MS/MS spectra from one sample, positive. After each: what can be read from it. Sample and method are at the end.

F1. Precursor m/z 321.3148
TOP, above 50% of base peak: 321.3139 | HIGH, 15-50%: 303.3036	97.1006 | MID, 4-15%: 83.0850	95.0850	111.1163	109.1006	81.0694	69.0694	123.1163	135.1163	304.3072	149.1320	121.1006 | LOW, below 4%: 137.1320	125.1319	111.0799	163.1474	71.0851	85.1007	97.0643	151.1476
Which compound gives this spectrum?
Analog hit: FA 18:1 | [M+H-H2O]+ | delta +56.0626 | +C4H8. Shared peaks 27, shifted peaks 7. That gives C22H41O+. Reads as C4H8 more (longer chain). The link is tentative. Elutes at 11.5 min.

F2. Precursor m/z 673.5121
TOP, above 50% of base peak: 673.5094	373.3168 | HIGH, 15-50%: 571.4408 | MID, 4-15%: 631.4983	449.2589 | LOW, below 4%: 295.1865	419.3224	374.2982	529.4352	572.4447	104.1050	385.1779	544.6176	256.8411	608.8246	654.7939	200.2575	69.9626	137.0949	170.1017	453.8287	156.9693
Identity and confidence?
Unknown. Elutes at 11.9 min.

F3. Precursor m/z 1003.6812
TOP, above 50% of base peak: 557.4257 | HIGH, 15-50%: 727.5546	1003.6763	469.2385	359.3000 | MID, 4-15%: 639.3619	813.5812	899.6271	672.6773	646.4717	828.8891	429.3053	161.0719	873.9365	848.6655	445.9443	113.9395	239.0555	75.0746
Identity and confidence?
Not annotated. Elutes at 12.0 min.

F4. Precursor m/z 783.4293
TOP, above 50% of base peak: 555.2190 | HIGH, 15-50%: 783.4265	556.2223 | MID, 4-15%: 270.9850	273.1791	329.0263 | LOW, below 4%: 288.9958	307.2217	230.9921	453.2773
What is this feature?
Unassigned. Elutes at 12.1 min.

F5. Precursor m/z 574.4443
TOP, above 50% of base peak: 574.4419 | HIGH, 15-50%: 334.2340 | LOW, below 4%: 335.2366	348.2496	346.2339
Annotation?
Fragment formulas: 348.2496 C19H35NNaO3+, 334.2340 C18H33NNaO3+. C33H61NNaO5+; most likely C33H61NO5 as [M+Na]+. No structure assigned. Class: Carboxylic acids and derivatives. (p = 0.99). Elutes at 12.5 min.
Candidates for C33H61NO5 [M+Na]+, with the chance of each: CC(C)CCCCCCCC=CCCC(=O)OC(CCCCCCCCCCC(C)C)CC(=O)NCC(=O)O, p=0.24; 2-[8-[(Z)-pentadec-9-enoyl]oxyhexadecanoylamino]acetic acid, CCCCCC=CCCCCCCCC(=O)OC(CCCCCCCC)CCCCCCC(=O)NCC(=O)O, p=0.13; none of these, p=0.63

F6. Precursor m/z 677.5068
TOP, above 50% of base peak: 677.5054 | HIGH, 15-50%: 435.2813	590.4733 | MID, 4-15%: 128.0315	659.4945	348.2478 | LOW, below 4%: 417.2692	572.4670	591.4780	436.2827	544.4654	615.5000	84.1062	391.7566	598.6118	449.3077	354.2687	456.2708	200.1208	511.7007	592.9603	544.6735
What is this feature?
Fragments: 590.4733 C34H65NNaO5+, 435.2813 C22H40N2NaO5+, 128.0315 C3H7NNaO3+. C37H70N2NaO7+; most likely C37H70N2O7 as [M+Na]+. No structure assigned. (p = 0.97). Elutes at 12.7 min.
Candidates for C37H70N2O7 [M+Na]+, with the chance of each: CC(C)CCCCCCCCCCCC(=O)OC(CCCCCCCCCCCC(C)C)CC(=O)NCC(=O)NC(CO)C(=O)O, p=0.48; NAGlySer 15:0/17:0, CCCCCCCCCCCCCCC(=O)OC(CCCCCCCC)CCCCCCCC(=O)NCC(=O)NC(CO)C(=O)O, p=0.07; CCCC(C)CCCCCCCCCC(CC(=O)NCC(=O)NC(CO)C(=O)O)OC(=O)CCCCCCCCCCCC(C)C, p=0.05; none of these, p=0.40

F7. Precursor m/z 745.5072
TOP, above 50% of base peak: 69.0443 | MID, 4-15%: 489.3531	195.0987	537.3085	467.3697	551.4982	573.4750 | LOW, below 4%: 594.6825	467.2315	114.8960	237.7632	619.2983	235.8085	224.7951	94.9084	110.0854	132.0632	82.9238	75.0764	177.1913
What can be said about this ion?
No annotation. Elutes at 13.0 min.

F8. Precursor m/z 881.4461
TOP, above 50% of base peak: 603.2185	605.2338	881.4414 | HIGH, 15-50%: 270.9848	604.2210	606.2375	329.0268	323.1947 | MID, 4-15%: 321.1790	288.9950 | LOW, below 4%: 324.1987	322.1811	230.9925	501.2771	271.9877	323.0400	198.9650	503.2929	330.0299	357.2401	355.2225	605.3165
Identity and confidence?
Unknown. Elutes at 13.0 min.

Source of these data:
Source given for the study: environmental samples
MS platform: LTQ Orbitrap Elite
Study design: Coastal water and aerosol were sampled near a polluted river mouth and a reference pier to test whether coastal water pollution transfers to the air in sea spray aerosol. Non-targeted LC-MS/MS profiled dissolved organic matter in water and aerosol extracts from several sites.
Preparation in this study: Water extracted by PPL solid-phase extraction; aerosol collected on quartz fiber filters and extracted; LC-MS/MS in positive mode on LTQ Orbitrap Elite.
Sample: latitude and longitude as deposited: 32.54 N, 117.13 W; setting: surf zone; material: seawater or river water; extract: PPL solid-phase extraction; method: LC-MS/MS positive mode, LTQ Orbitrap Elite; site: Border Field
Title: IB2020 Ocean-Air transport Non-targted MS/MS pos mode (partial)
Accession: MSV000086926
